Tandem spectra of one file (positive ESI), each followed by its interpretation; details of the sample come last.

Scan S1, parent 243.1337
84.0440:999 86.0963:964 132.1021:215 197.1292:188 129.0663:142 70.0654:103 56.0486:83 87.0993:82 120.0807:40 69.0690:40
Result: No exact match. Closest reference: Pyroglutamylvaline, CC(C)C(NC(=O)C1CCC(=O)N1)C(=O)O ([M+H]+ 229.1183), shifted by +14.0157 (+CH2). (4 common, 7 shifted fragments) Ion C11H19N2O4+, neutral C11H18N2O4. Likely change: one more CH2 (methylated form or homolog). The link is tentative. tR 7.3 min.
Annotated peaks: m/z 56.0486 C3H6N+ | m/z 69.0690 C5H9+ | m/z 70.0654 C4H8N+ | m/z 84.0440 C4H6NO+ | m/z 86.0963 C5H12N+ | m/z 129.0663 C5H9N2O2+ | m/z 132.1021 C6H14NO2+ | m/z 197.1292 C10H17N2O2+ (loss of CH2O2)

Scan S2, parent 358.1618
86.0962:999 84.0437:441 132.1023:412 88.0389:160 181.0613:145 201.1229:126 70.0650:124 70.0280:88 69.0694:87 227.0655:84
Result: Likely formula C15H23N3O7 ([M+H]+, ion C15H24N3O7+). tR 7.3 min.
Annotated peaks: m/z 69.0694 C5H9+ | m/z 70.0280 C3H4NO+ | m/z 70.0650 C4H8N+ | m/z 84.0437 C4H6NO+ | m/z 86.0962 C5H12N+ | m/z 88.0389 C3H6NO2+ | m/z 132.1023 C6H14NO2+ | m/z 181.0613 C8H9N2O3+ | m/z 201.1229 C9H17N2O3+ | m/z 227.0655 C9H11N2O5+
Chance of each structure for C15H23N3O7 [M+H]+: CCC(C)C(NC(=O)C(CC(=O)O)NC(=O)C1CCC(=O)N1)C(=O)O (in silico): 14% | something else: 86%

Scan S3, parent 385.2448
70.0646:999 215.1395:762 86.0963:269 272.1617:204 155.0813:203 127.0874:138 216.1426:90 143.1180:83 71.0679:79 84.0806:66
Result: Likely formula C18H32N4O5 ([M+H]+, ion C18H33N4O5+). Likely class: Polypeptides. tR 7.3 min.
Annotated peaks: m/z 70.0646 C4H8N+ | m/z 84.0806 C5H10N+ | m/z 86.0963 C5H12N+ | m/z 127.0874 C6H11N2O+ | m/z 143.1180 C7H15N2O+ | m/z 155.0813 C7H11N2O2+ | m/z 215.1395 C10H19N2O3+ | m/z 272.1617 C12H22N3O4+
Chance of each structure for C18H32N4O5 [M+H]+: CC(C)CC(N)C(=O)NCC(=O)N1CCCC1C(=O)NC(C(=O)O)C(C)C (in silico): 11% | CCC(C)C(N)C(=O)NCC(=O)N1CCCC1C(=O)NC(C(=O)O)C(C)C (in silico): 9% | something else: 80%

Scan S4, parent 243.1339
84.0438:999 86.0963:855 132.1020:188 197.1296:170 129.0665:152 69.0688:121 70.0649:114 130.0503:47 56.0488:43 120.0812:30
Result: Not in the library, but it fragments like Pyroglutamylvaline (CC(C)C(NC(=O)C1CCC(=O)N1)C(=O)O) offset by +14.0157 = +CH2. 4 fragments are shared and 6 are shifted. Formula C11H18N2O4, [M+H]+. The link is tentative. tR 7.3 min.
Annotated peaks: m/z 56.0488 C3H6N+ | m/z 70.0649 C4H8N+ | m/z 84.0438 C4H6NO+ | m/z 86.0963 C5H12N+ | m/z 129.0665 C5H9N2O2+ | m/z 132.1020 C6H14NO2+ | m/z 197.1296 C10H17N2O2+ (loss of CH2O2)

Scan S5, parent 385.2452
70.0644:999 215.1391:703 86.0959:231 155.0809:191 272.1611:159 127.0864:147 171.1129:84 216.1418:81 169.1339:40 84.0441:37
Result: Likely formula C18H32N4O5 ([M+H]+, ion C18H33N4O5+). Likely class: Polypeptides. tR 7.3 min.
Annotated peaks: m/z 70.0644 C4H8N+ | m/z 86.0959 C5H12N+ | m/z 127.0864 C6H11N2O+ | m/z 155.0809 C7H11N2O2+ | m/z 169.1339 C9H17N2O+ | m/z 171.1129 C8H15N2O2+ | m/z 215.1391 C10H19N2O3+ | m/z 272.1611 C12H22N3O4+
Chance of each structure for C18H32N4O5 [M+H]+: CC(C)CC(N)C(=O)NCC(=O)N1CCCC1C(=O)NC(C(=O)O)C(C)C (in silico): 11% | CCC(C)C(N)C(=O)NCC(=O)N1CCCC1C(=O)NC(C(=O)O)C(C)C (in silico): 9% | something else: 80%

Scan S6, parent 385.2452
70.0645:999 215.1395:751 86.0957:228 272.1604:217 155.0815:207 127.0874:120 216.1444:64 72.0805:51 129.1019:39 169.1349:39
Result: Likely formula C18H32N4O5 ([M+H]+, ion C18H33N4O5+). Likely class: Polypeptides. tR 7.4 min.
Annotated peaks: m/z 70.0645 C4H8N+ | m/z 72.0805 C4H10N+ | m/z 86.0957 C5H12N+ | m/z 127.0874 C6H11N2O+ | m/z 155.0815 C7H11N2O2+ | m/z 215.1395 C10H19N2O3+ | m/z 272.1604 C12H22N3O4+
Chance of each structure for C18H32N4O5 [M+H]+: CC(C)CC(N)C(=O)NCC(=O)N1CCCC1C(=O)NC(C(=O)O)C(C)C (in silico): 11% | CCC(C)C(N)C(=O)NCC(=O)N1CCCC1C(=O)NC(C(=O)O)C(C)C (in silico): 9% | something else: 80%

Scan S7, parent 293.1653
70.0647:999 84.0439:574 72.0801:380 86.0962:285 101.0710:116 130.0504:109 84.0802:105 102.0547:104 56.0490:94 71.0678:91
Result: Precursor ion composition C19H21N2O+; no structure assigned. tR 7.4 min.
Annotated peaks: m/z 56.0490 C3H6N+ | m/z 70.0647 C4H8N+ | m/z 72.0801 C4H10N+ | m/z 84.0439 C4H6NO+ | m/z 84.0802 C5H10N+ | m/z 86.0962 C5H12N+ | m/z 101.0710 C4H9N2O+

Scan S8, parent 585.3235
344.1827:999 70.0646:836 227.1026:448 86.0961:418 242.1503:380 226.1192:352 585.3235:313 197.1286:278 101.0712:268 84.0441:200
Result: Likely formula C26H44N6O9 ([M+H]+, ion C26H45N6O9+). tR 7.4 min.
Annotated peaks: m/z 70.0646 C4H8N+ | m/z 84.0441 C4H6NO+ | m/z 86.0961 C5H12N+ | m/z 101.0712 C4H9N2O+ | m/z 197.1286 C10H17N2O2+ | m/z 226.1192 C10H16N3O3+ | m/z 227.1026 C10H15N2O4+ | m/z 242.1503 C11H20N3O3+ | m/z 344.1827 C15H26N3O6+ | m/z 585.3235 C26H45N6O9+ (precursor)
Chance of each structure for C26H44N6O9 [M+H]+: CC(C)CC(N)C(=O)NC(CCC(N)=O)C(=O)N1CCCC1C(=O)NC(CCC(=O)O)C(=O)NC(C(=O)O)C(C)C (in silico): 10% | something else: 90%

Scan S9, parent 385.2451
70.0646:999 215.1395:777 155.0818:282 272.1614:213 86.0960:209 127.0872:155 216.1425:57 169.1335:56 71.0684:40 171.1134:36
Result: Likely formula C18H32N4O5 ([M+H]+, ion C18H33N4O5+). Likely class: Polypeptides. tR 7.4 min.
Annotated peaks: m/z 70.0646 C4H8N+ | m/z 86.0960 C5H12N+ | m/z 127.0872 C6H11N2O+ | m/z 155.0818 C7H11N2O2+ | m/z 169.1335 C9H17N2O+ | m/z 215.1395 C10H19N2O3+ | m/z 272.1614 C12H22N3O4+
Chance of each structure for C18H32N4O5 [M+H]+: CC(C)CC(N)C(=O)NCC(=O)N1CCCC1C(=O)NC(C(=O)O)C(C)C (in silico): 11% | CCC(C)C(N)C(=O)NCC(=O)N1CCCC1C(=O)NC(C(=O)O)C(C)C (in silico): 9% | something else: 80%

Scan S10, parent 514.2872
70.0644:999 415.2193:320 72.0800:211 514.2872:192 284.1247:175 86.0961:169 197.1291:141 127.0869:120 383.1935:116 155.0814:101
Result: Likely formula C23H39N5O8 ([M+H]+, ion C23H40N5O8+). tR 7.4 min.
Annotated peaks: m/z 70.0644 C4H8N+ | m/z 72.0800 C4H10N+ | m/z 86.0961 C5H12N+ | m/z 127.0869 C6H11N2O+ | m/z 155.0814 C7H11N2O2+ | m/z 197.1291 C10H17N2O2+ | m/z 284.1247 C12H18N3O5+ | m/z 383.1935 C17H27N4O6+ | m/z 415.2193 C18H31N4O7+ (loss of C5H9NO) | m/z 514.2872 C23H40N5O8+ (precursor)
Chance of each structure for C23H39N5O8 [M+H]+: CC(C)CC(NC(=O)C(CCC(=O)O)NC(=O)CNC(=O)C1CCCN1C(=O)C(N)C(C)C)C(=O)O (in silico): 9% | CCC(C)C(NC(=O)C(CCC(=O)O)NC(=O)CNC(=O)C1CCCN1C(=O)C(N)C(C)C)C(=O)O (in silico): 4% | something else: 87%

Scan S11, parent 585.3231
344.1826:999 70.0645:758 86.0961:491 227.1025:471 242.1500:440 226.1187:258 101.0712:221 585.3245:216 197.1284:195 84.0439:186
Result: Likely formula C26H44N6O9 ([M+H]+, ion C26H45N6O9+). Likely class: Carboxylic acids and derivatives. tR 7.4 min.
Annotated peaks: m/z 70.0645 C4H8N+ | m/z 84.0439 C4H6NO+ | m/z 86.0961 C5H12N+ | m/z 101.0712 C4H9N2O+ | m/z 197.1284 C10H17N2O2+ | m/z 226.1187 C10H16N3O3+ | m/z 227.1025 C10H15N2O4+ | m/z 242.1500 C11H20N3O3+ | m/z 344.1826 C15H26N3O6+ | m/z 585.3245 C26H45N6O9+ (precursor)
Chance of each structure for C26H44N6O9 [M+H]+: CC(C)CC(N)C(=O)NC(CCC(N)=O)C(=O)N1CCCC1C(=O)NC(CCC(=O)O)C(=O)NC(C(=O)O)C(C)C (in silico): 10% | something else: 90%

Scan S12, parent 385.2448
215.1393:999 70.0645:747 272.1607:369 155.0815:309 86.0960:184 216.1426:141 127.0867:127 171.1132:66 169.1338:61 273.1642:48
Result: Likely formula C18H32N4O5 ([M+H]+, ion C18H33N4O5+). Likely class: Polypeptides. tR 7.4 min.
Annotated peaks: m/z 70.0645 C4H8N+ | m/z 86.0960 C5H12N+ | m/z 127.0867 C6H11N2O+ | m/z 155.0815 C7H11N2O2+ | m/z 169.1338 C9H17N2O+ | m/z 171.1132 C8H15N2O2+ | m/z 215.1393 C10H19N2O3+ | m/z 272.1607 C12H22N3O4+
Chance of each structure for C18H32N4O5 [M+H]+: CC(C)CC(N)C(=O)NCC(=O)N1CCCC1C(=O)NC(C(=O)O)C(C)C (in silico): 6% | CCC(C)C(N)C(=O)NCC(=O)N1CCCC1C(=O)NC(C(=O)O)C(C)C (in silico): 4% | something else: 90%

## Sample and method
Organism: Pseudomonas aeruginosa
MS platform: timsTOF Pro
Material: bacterial cell pellet
Strain: isolate ESP058
Method: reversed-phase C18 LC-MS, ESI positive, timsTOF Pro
Medium: LB medium
Time: grown to OD600 about 2
Extract: methanol
Title: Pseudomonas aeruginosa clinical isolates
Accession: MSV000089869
